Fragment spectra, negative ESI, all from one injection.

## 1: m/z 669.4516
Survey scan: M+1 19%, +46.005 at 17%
* 253.2173; 100 (C16H29O2-)
* 279.2333; 87 (C18H31O2-)
* 152.9967; 79 (C3H6O5P-)
* 78.9594; 42 (O3P-)
* 195.9314; 11
* 277.9955; 10
* 71.0539; 10
* 361.3301; 10
* 182.0671; 9
* 82.0141; 9
* 233.1355; 9
Best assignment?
Lipid: PA 16:1_18:2 (C37H67O8P, [M-H]-). Observed at 17.0 min. Energy setting: 30.

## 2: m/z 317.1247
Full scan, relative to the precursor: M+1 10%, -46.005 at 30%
* 87.0095; 100 (C3H3O3-)
* 99.0462; 97 (C5H7O2-)
* 57.0344; 76 (C3H5O-)
* 112.9868; 61
* 271.1188; 55 (C13H19O6- loss of CH2O2)
* 59.0136; 51 (C2H3O2-)
* 317.1246; 47 (C14H21O8- precursor)
* 113.0618; 22 (C6H9O2-)
* 253.1081; 20 (C13H17O5- loss of CH2O2 + H2O)
* 213.0148; 20
* 193.0088; 19
* 256.9846; 14
* 95.0510; 12 (C6H7O-)
* 143.0721; 11 (C7H11O3- loss of C7H10O5)
* 97.0305; 11 (C5H5O2-)
* 145.0513; 11 (C6H9O4- loss of C8H12O4)
* 158.0967; 10
* 87.0458; 10 (C4H7O2-)
* 193.0871; 10 (C11H13O3- loss of C3H8O5)
* 79.9657; 10
* 169.0097; 9
* 273.1341; 8 (C13H21O6- loss of CO2)
* 99.9268; 8
* 241.8698; 8
* 223.1760; 8
* 234.1894; 8
Annotation?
Composition C14H21O8-; not identified further. Confidence 0.94. Observed at 17.1 min. Energy setting: 30.

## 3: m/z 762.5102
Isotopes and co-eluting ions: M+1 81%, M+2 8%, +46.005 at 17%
* 253.2175; 100 (C16H29O2-)
* 241.2175; 54 (C15H29O2-)
* 303.2334; 45 (C20H31O2-)
* 279.2333; 43 (C18H31O2-)
* 329.2493; 19 (C22H33O2-)
* 140.0129; 8 (C2H7NO4P-)
* 196.0390; 3
Identity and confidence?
PE 38:6, C43H74NO8P, [M-H]-; phosphatidylethanolamine by its class-specific fragments. Only the total of carbons and double bonds is known. Observed at 17.2 min. Energy setting: 30.

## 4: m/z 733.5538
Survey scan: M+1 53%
* 673.5336; 100
* 168.0439; 78 (C4H11NO4P-)
* 78.9594; 49 (O3P-)
* 357.0888; 19
* 634.4265; 10
* 387.4710; 10
* 317.9084; 9
* 112.0656; 9
* 270.7900; 9
* 261.7723; 9
* 176.8400; 9
* 609.9055; 9
* 347.7066; 9
* 127.9185; 8
* 120.9516; 8
* 70.0855; 8
* 130.0029; 8
* 351.7929; 8
* 144.0217; 8
* 73.0224; 7
* 59.9126; 7
Best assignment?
Lipid: SM 33:1;O2 (C38H77N2O6P, [M+HCOO]-). Only the total of carbons and double bonds is known. Observed at 17.3 min. Energy setting: 30.

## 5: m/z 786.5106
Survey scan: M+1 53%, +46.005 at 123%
* 279.2332; 100 (C18H31O2-)
* 303.2327; 30 (C20H31O2-)
* 281.2486; 26 (C18H33O2-)
* 196.0389; 20 (C5H11NO5P-)
* 495.2136; 20
* 429.6558; 19
* 327.9513; 19
* 421.4062; 19 (C28H53O2-)
* 567.6809; 19
* 733.9100; 18
* 449.0624; 18
* 84.0426; 17
* 327.2330; 17 (C22H31O2-)
* 75.0490; 17
* 283.1379; 17 (C21H17N-•)
* 257.3145; 16
* 125.0261; 16
* 185.7985; 16
* 126.0010; 15
* 288.9943; 15
* 83.9381; 15
* 83.9899; 15
Annotation?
Lipid: PE 40:8 (C45H74NO8P, [M-H]-). Observed at 17.3 min. Energy setting: 30.

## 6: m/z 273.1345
* 213.0775; 100 (C10H13O5- loss of C3H8O)
* 59.0137; 90 (C2H3O2-)
* 273.1344; 38 (C13H21O6- precursor)
* 87.0094; 37 (C3H3O3- loss of C10H18O3)
* 169.0879; 25 (C9H13O3- loss of C4H8O3)
* 57.0344; 25 (C3H5O-)
* 169.0090; 19
* 97.0668; 10 (C6H9O- loss of C7H12O5)
* 99.0462; 10 (C5H7O2- loss of C8H14O4)
* 113.0618; 9 (C6H9O2- loss of C7H12O4)
* 127.0410; 9 (C6H7O3- loss of C7H14O3)
* 189.0150; 7
* 145.0517; 7 (C6H9O4- loss of C7H12O2)
* 111.0826; 7 (C7H11O- loss of C6H10O5)
* 143.0723; 4 (C7H11O3- loss of C6H10O3)
* 187.0983; 4 (C9H15O4- loss of C4H6O2)
* 142.9935; 4
* 85.0302; 4
* 125.0980; 3
* 95.0510; 3
* 232.9845; 3
* 87.0457; 3
Which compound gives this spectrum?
Composition C13H21O6-; not identified further. Confidence 1.00. Observed at 17.3 min. Energy setting: 30.

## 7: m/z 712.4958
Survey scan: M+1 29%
* 279.2331; 100 (C18H31O2-)
* 253.2175; 91 (C16H29O2-)
* 140.0127; 6 (C2H7NO4P-)
Identity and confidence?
Level 3: PE 16:1_18:2 | C39H72NO8P | [M-H]-. Observed at 17.4 min. Energy setting: 30.

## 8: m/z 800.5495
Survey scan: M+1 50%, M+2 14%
* 253.2176; 100 (C16H29O2-)
* 279.2332; 97 (C18H31O2-)
* 255.2333; 64 (C16H31O2-)
* 281.2488; 37 (C18H33O2-)
* 305.2489; 29 (C20H33O2-)
* 251.2019; 28 (C16H27O2-)
* 277.2176; 25 (C18H29O2-)
* 227.2022; 21 (C14H27O2-)
* 168.0441; 12 (C4H11NO4P-)
* 224.0697; 6 (C7H15NO5P-)
* 280.2367; 3
Best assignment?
Likely formula C42H78NO8P ([M+HCOO]-, ion C43H79NO10P-). Class: Glycerophospholipids. Confidence 0.96. Observed at 17.4 min. Energy setting: 30.

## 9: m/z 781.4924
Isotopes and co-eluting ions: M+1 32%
* 241.0123; 100 (C6H10O8P-)
* 227.2022; 88 (C14H27O2-)
* 255.2331; 83 (C16H31O2-)
* 152.9968; 42 (C3H6O5P-)
* 223.0015; 38 (C6H8O7P-)
* 199.1708; 27 (C12H23O2-)
* 283.2644; 26 (C18H35O2-)
* 78.9594; 23 (O3P-)
* 781.4908; 23 (C39H74O13P- precursor)
* 115.9219; 21
* 391.2261; 10 (C19H36O6P-)
* 259.0219; 9 (C6H12O9P-)
* 419.2575; 7 (C21H40O6P-)
* 297.0383; 7 (C9H14O9P-)
* 228.2591; 6
* 254.2217; 6
* 443.6971; 6
* 553.2772; 5 (C25H46O11P-)
* 244.8413; 5
* 158.9764; 5
* 253.2181; 5 (C16H29O2-)
* 178.7909; 5
* 742.5318; 5
* 228.2697; 5
* 170.1031; 5
* 279.2334; 5 (C18H31O2-)
* 421.3547; 4 (C23H49O6-)
* 373.9203; 4
Identity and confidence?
Likely formula C39H75O13P ([M-H]-, ion C39H74O13P-). Confidence 0.94. Observed at 17.5 min. Energy setting: 30.

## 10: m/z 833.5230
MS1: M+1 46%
* 281.2487; 100 (C18H33O2-)
* 253.2176; 89 (C16H29O2-)
* 241.0123; 74 (C6H10O8P-)
* 152.9968; 30 (C3H6O5P-)
* 417.2418; 23 (C21H38O6P-)
* 223.0018; 19 (C6H8O7P-)
* 833.5228; 17 (C43H78O13P- precursor)
* 78.9594; 14 (O3P-)
* 579.2953; 13 (C27H48O11P-)
* 297.0383; 10 (C9H14O9P-)
* 259.0225; 7 (C6H12O9P-)
* 551.2629; 4 (C25H44O11P-)
* 96.9706; 4 (H2O4P-)
* 282.2521; 4
* 597.3059; 3
* 315.0490; 3
* 389.2102; 3
* 254.2209; 3
Annotation?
phosphatidylinositol; PI 16:1_18:1; C43H79O13P; [M-H]-. Observed at 17.5 min. Energy setting: 30.

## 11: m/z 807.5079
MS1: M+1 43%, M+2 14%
* 253.2176; 100 (C16H29O2-)
* 255.2332; 97 (C16H31O2-)
* 241.0123; 84 (C6H10O8P-)
* 152.9968; 38 (C3H6O5P-)
* 223.0019; 23 (C6H8O7P-)
* 391.2259; 22 (C19H36O6P-)
* 807.5076; 22 (C41H76O13P- precursor)
* 78.9594; 19 (O3P-)
* 553.2780; 18 (C25H46O11P-)
* 281.2489; 17 (C18H33O2-)
* 297.0384; 14 (C9H14O9P-)
* 227.2022; 13 (C14H27O2-)
* 389.2101; 8 (C19H34O6P-)
* 259.0225; 7 (C6H12O9P-)
* 551.2621; 6 (C25H44O11P-)
* 315.0491; 4
* 96.9706; 4
* 571.2900; 3
* 417.2418; 3
* 256.2365; 3
Which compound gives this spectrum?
Likely formula C41H77O13P ([M-H]-, ion C41H76O13P-). Class: Glycerophospholipids. Confidence 0.97. Observed at 17.5 min. Energy setting: 30.

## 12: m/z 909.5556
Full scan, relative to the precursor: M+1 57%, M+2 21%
* 281.2488; 100 (C18H33O2-)
* 241.0124; 79 (C6H10O8P-)
* 329.2491; 70 (C22H33O2-)
* 152.9968; 29 (C3H6O5P-)
* 223.0018; 23 (C6H8O7P-)
* 417.2416; 20 (C21H38O6P-)
* 78.9594; 20 (O3P-)
* 579.2957; 14 (C27H48O11P-)
* 909.5540; 13 (C49H82O13P- precursor)
* 297.0388; 10 (C9H14O9P-)
* 259.0222; 8 (C6H12O9P-)
* 96.9706; 6 (H2O4P-)
* 597.3041; 6 (C27H50O12P-)
* 285.2589; 5 (C21H33-)
* 330.2527; 5
* 315.0494; 5 (C9H16O10P-)
* 282.2522; 4
* 627.2969; 4
Best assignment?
Likely formula C49H83O13P ([M-H]-, ion C49H82O13P-). Class: Glycerophospholipids. Confidence 0.99. Observed at 17.5 min. Energy setting: 30.

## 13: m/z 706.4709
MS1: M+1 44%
* 255.2332; 100 (C16H31O2-)
* 152.9968; 50 (C3H6O5P-)
* 227.2021; 43 (C14H27O2-)
* 78.9594; 26 (O3P-)
* 391.2258; 19 (C19H36O6P-)
* 409.2364; 14 (C19H38O7P-)
* 283.2643; 4 (C18H35O2-)
* 363.1947; 3
Which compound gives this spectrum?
Likely formula C36H70NO10P ([M-H]-, ion C36H69NO10P-). Class: Glycerophospholipids. Confidence 0.97. Observed at 17.6 min. Energy setting: 30.

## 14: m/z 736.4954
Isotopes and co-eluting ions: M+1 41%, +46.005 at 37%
* 255.2332; 100 (C16H31O2-)
* 227.2022; 87 (C14H27O2-)
* 301.2176; 75 (C20H29O2-)
* 241.2177; 71 (C15H29O2-)
* 257.2277; 26 (C19H29-)
* 140.0129; 14 (C2H7NO4P-)
* 303.2335; 10 (C20H31O2-)
* 196.0388; 10 (C5H11NO5P-)
* 168.0440; 8 (C4H11NO4P-)
* 452.2786; 8 (C21H43NO7P-)
* 203.1811; 7 (C15H23-)
* 676.5434; 6
* 213.1868; 6 (C13H25O2-)
* 78.9594; 6 (O3P-)
* 253.2176; 6 (C16H29O2-)
* 59.0136; 4
* 675.5368; 3
Which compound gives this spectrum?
Head-group and chain ions give phosphatidylethanolamine: PE 16:0_20:5, C41H72NO8P, [M-H]-. Observed at 17.6 min. Energy setting: 30.

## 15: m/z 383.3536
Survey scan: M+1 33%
* 383.3535; 100 (C24H47O3- precursor)
* 337.3480; 20 (C23H45O- loss of CH2O2)
* 338.3498; 1
Identity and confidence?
Composition C24H47O3-; not identified further. Class: Fatty Acyls. Confidence 1.00. Observed at 17.6 min. Energy setting: 30.

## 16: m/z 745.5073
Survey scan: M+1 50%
* 281.2488; 100 (C18H33O2-)
* 253.2177; 48 (C16H29O2-)
* 152.9967; 15 (C3H6O5P-)
* 78.9594; 6 (O3P-)
* 171.0073; 5 (C3H8O6P-)
What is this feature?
Likely formula C40H75O10P ([M-H]-, ion C40H74O10P-). Class: Glycerophospholipids. Confidence 0.99. Observed at 17.7 min. Energy setting: 30.

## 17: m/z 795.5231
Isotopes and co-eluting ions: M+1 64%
* 303.2333; 100 (C20H31O2-)
* 281.2494; 46 (C18H33O2-)
* 255.2332; 22 (C16H31O2-)
* 329.2498; 11 (C22H33O2-)
* 171.0075; 10 (C3H8O6P-)
* 152.9966; 7 (C3H6O5P-)
* 259.2428; 7 (C19H31-)
* 68.0655; 7
* 227.8029; 7
* 290.3543; 7
* 89.0600; 6
* 562.1771; 6
* 271.3215; 6
Identity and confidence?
Tentative composition C44H76O10P-. Observed at 17.8 min. Energy setting: 30.

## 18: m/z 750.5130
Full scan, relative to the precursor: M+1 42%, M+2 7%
* 303.2332; 100 (C20H31O2-)
* 267.2329; 64 (C17H31O2-)
* 140.0126; 11 (C2H7NO4P-)
* 259.2429; 8 (C19H31-)
* 464.2806; 5 (C22H43NO7P-)
* 196.0387; 5 (C5H11NO5P-)
* 241.2173; 3
Which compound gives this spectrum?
Likely formula C42H74NO8P ([M-H]-, ion C42H73NO8P-). Class: Glycerophospholipids. Confidence 0.98. Observed at 17.9 min. Energy setting: 30.

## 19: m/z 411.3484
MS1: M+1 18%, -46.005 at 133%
* 365.3426; 100 (C24H45O2- loss of CH2O2)
* 411.3473; 23 (C25H47O4- precursor)
* 204.7690; 17
* 300.2978; 16
* 58.9881; 16
* 119.1118; 16
* 86.9187; 16
* 62.9830; 15
What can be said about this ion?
Composition C25H47O4-; not identified further. Confidence 1.00. Observed at 17.9 min. Energy setting: 30.

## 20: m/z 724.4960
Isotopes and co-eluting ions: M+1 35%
* 241.2179; 100 (C15H29O2-)
* 303.2329; 87 (C20H31O2-)
* 221.0162; 9
* 438.2640; 9 (C20H41NO7P-)
* 470.4194; 8
* 221.8264; 8
* 399.0340; 8
* 383.2463; 8
* 588.4343; 8
* 606.6716; 8
* 140.0122; 7 (C2H7NO4P-)
* 107.1058; 7
* 83.0781; 7
* 89.9467; 7
* 61.0011; 7
* 377.4008; 6
* 96.0493; 6
Annotation?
Level 3: PE 15:0_20:4 | C40H72NO8P | [M-H]-. Chain lengths come from the fragments; sn-positions and double-bond positions are open. Observed at 17.9 min. Energy setting: 30.

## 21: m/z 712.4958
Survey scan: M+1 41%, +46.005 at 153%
* 253.2175; 100 (C16H29O2-)
* 255.2333; 97 (C16H31O2-)
* 279.2328; 71 (C18H31O2-)
* 277.2171; 60 (C18H29O2-)
* 251.2024; 40 (C16H27O2-)
* 281.2486; 36 (C18H33O2-)
* 140.0128; 12 (C2H7NO4P-)
* 227.1820; 6
* 364.4352; 6
* 639.4811; 5
* 102.1310; 5
* 66.0417; 5
* 648.9322; 5
* 411.7995; 5
* 70.0376; 5
* 89.0390; 5 (C7H5-)
* 302.9641; 5
* 108.9602; 5
* 73.9005; 5
* 120.9009; 5
Which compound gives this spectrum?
PE 34:3, C39H72NO8P, [M-H]-; phosphatidylethanolamine by its class-specific fragments. Observed at 17.9 min. Energy setting: 30.

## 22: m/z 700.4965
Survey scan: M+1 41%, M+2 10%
* 253.2176; 100 (C16H29O2-)
* 267.2330; 89 (C17H31O2-)
* 140.0129; 5 (C2H7NO4P-)
* 196.0388; 5 (C5H11NO5P-)
* 239.2024; 3
Best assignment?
Likely formula C38H72NO8P ([M-H]-, ion C38H71NO8P-). Class: Glycerophospholipids. Confidence 0.99. Observed at 18.0 min. Energy setting: 30.

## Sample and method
Sample origin: Homo sapiens
Instrument: Thermo Q Exactive Orbitrap
Extract: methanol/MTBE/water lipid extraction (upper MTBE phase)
Strain: MiaPaCa-2
Material: pancreatic cancer cells
Sample: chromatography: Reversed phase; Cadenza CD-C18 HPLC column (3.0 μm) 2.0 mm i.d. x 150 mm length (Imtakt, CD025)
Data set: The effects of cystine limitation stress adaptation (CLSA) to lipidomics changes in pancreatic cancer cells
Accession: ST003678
